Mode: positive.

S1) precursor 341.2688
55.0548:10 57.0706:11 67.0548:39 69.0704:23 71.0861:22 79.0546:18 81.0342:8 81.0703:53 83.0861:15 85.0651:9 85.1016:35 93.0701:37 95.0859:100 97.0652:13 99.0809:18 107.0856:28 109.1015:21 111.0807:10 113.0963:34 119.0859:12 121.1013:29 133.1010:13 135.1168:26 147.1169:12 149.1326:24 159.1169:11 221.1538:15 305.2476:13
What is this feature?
C20H36O4, [M+H]+: PGE1 alcohol or an isomer (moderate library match). CCCCCC(O)C=CC1C(O)CC(=O)C1CCCCCCCO Could also be 11-deoxy Prostaglandin F1-beta (CCCCCC(O)C=CC1CCC(O)C1CCCCCCC(=O)O). Class: Lipids and lipid-like molecules / Fatty Acyls. Eluted at 5.1 min.
Annotated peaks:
  67.0548: C5H7+
  81.0703: C6H9+
  83.0861: C6H11+
  85.0651: C5H9O+
  93.0701: C7H9+
  95.0859: C7H11+
  97.0652: C6H9O+
  107.0856: C8H11+
  109.1015: C8H13+
  119.0859: C9H11+
  133.1010: C10H13+
  149.1326: C11H17+
  159.1169: C12H15+
  305.2476: C20H33O2+ loss of 2 H2O

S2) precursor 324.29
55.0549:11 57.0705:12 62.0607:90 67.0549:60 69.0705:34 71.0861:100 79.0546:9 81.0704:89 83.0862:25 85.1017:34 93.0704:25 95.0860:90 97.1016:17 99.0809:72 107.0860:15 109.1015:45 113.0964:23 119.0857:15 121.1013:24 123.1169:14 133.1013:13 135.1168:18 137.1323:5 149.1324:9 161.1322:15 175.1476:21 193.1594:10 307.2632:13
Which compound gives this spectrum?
Level 3: NAE 18:2 | C20H37NO2 | [M+H]+. Eluted at 5.7 min.
Annotated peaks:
  55.0549: C4H7+
  57.0705: C4H9+
  62.0607: C2H8NO+
  67.0549: C5H7+
  69.0705: C5H9+
  71.0861: C5H11+
  79.0546: C6H7+
  81.0704: C6H9+
  83.0862: C6H11+
  85.1017: C6H13+
  93.0704: C7H9+
  95.0860: C7H11+
  97.1016: C7H13+
  99.0809: C6H11O+
  107.0860: C8H11+
  109.1015: C8H13+
  113.0964: C7H13O+
  119.0857: C9H11+
  133.1013: C10H13+
  137.1323: C10H17+
  149.1324: C11H17+
  161.1322: C12H17+
  175.1476: C13H19+
  193.1594: C13H21O+
  307.2632: C20H35O2+ loss of NH3

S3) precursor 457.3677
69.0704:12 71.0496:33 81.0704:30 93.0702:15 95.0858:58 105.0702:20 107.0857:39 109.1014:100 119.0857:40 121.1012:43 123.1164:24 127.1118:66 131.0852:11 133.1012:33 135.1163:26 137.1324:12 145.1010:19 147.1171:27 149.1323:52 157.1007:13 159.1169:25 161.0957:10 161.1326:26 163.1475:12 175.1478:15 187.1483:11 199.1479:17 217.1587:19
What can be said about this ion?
Level 3: C30H48O3 | [M+H]+ | Oleanolic acid or isomer | CC1(C)CCC2(C(=O)O)CCC3(C)C(=CCC4C5(C)CCC(O)C(C)(C)C5CCC43C)C2C1 The spectrum does not separate it from Ursolic acid (CC1CCC2(C(=O)O)CCC3(C)C(=CCC4C5(C)CCC(O)C(C)(C)C5CCC43C)C2C1C). Eluted at 5.8 min.
Annotated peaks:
  69.0704: C5H9+
  81.0704: C6H9+
  93.0702: C7H9+
  95.0858: C7H11+
  105.0702: C8H9+
  107.0857: C8H11+
  109.1014: C8H13+
  119.0857: C9H11+
  131.0852: C10H11+
  133.1012: C10H13+
  145.1010: C11H13+
  147.1171: C11H15+
  149.1323: C11H17+
  157.1007: C12H13+
  159.1169: C12H15+
  161.0957: C11H13O+
  161.1326: C12H17+
  163.1475: C12H19+
  175.1478: C13H19+
  187.1483: C14H19+
  217.1587: C15H21O+

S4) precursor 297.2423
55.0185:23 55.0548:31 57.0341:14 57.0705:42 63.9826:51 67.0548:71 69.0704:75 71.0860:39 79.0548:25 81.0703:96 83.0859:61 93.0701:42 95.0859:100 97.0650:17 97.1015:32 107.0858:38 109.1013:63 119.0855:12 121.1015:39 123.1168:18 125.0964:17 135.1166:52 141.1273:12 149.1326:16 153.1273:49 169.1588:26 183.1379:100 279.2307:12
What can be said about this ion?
Ion C18H33O3+; neutral C18H32O3, RDBE 3; structure open. Eluted at 6.3 min.
Annotated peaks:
  55.0185: C3H3O+
  55.0548: C4H7+
  57.0341: C3H5O+
  57.0705: C4H9+
  67.0548: C5H7+
  69.0704: C5H9+
  71.0860: C5H11+
  79.0548: C6H7+
  81.0703: C6H9+
  83.0859: C6H11+
  93.0701: C7H9+
  95.0859: C7H11+
  97.0650: C6H9O+
  97.1015: C7H13+
  107.0858: C8H11+
  109.1013: C8H13+
  119.0855: C9H11+
  125.0964: C8H13O+
  141.1273: C9H17O+
  149.1326: C11H17+
  153.1273: C10H17O+
  169.1588: C11H21O+
  183.1379: C11H19O2+

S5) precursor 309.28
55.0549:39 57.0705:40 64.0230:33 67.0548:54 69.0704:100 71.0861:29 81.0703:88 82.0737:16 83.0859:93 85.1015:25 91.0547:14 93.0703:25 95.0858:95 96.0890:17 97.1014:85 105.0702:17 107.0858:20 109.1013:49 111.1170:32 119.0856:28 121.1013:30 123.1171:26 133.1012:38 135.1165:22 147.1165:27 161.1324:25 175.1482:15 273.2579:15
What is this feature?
Formula only (level 4): C20H36O2, [M+H]+. Eluted at 6.6 min.
Annotated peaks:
  55.0549: C4H7+
  57.0705: C4H9+
  67.0548: C5H7+
  69.0704: C5H9+
  71.0861: C5H11+
  81.0703: C6H9+
  83.0859: C6H11+
  85.1015: C6H13+
  91.0547: C7H7+
  93.0703: C7H9+
  95.0858: C7H11+
  97.1014: C7H13+
  105.0702: C8H9+
  107.0858: C8H11+
  109.1013: C8H13+
  111.1170: C8H15+
  119.0856: C9H11+
  133.1012: C10H13+
  147.1165: C11H15+
  161.1324: C12H17+
  273.2579: C20H33+ loss of 2 H2O

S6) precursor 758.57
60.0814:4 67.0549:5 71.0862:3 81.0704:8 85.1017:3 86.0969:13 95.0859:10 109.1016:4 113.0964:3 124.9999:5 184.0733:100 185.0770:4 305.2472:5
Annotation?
phosphatidylcholine; PC 34:2; C42H80NO8P; [M+H]+. Eluted at 7.2 min.
Annotated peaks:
  67.0549: C5H7+
  81.0704: C6H9+
  86.0969: C5H12N+
  95.0859: C7H11+
  124.9999: C2H6O4P+
  184.0733: C5H15NO4P+
  305.2472: C20H33O2+

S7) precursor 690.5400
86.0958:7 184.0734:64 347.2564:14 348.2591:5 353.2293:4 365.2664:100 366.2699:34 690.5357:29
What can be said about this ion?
[M+H]+ of PC O-30:1, C38H76NO7P (rule-based lipid annotation). Eluted at 8.1 min.
Annotated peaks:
  86.0958: C5H12N+
  184.0734: C5H15NO4P+

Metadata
Organism or sample type: Euphorbiaceae
MS platform: Q-Exactive Plus
Study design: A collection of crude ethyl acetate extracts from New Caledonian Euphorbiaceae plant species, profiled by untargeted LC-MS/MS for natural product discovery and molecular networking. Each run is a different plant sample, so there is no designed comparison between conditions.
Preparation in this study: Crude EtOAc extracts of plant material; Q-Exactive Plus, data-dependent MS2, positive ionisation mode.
Material: plant crude extract
Setting: New Caledonia
Method: Q-Exactive Plus, ddMS2, positive mode
Extract: ethyl acetate
Dataset: New Caledonian Euphorbiaceae part1
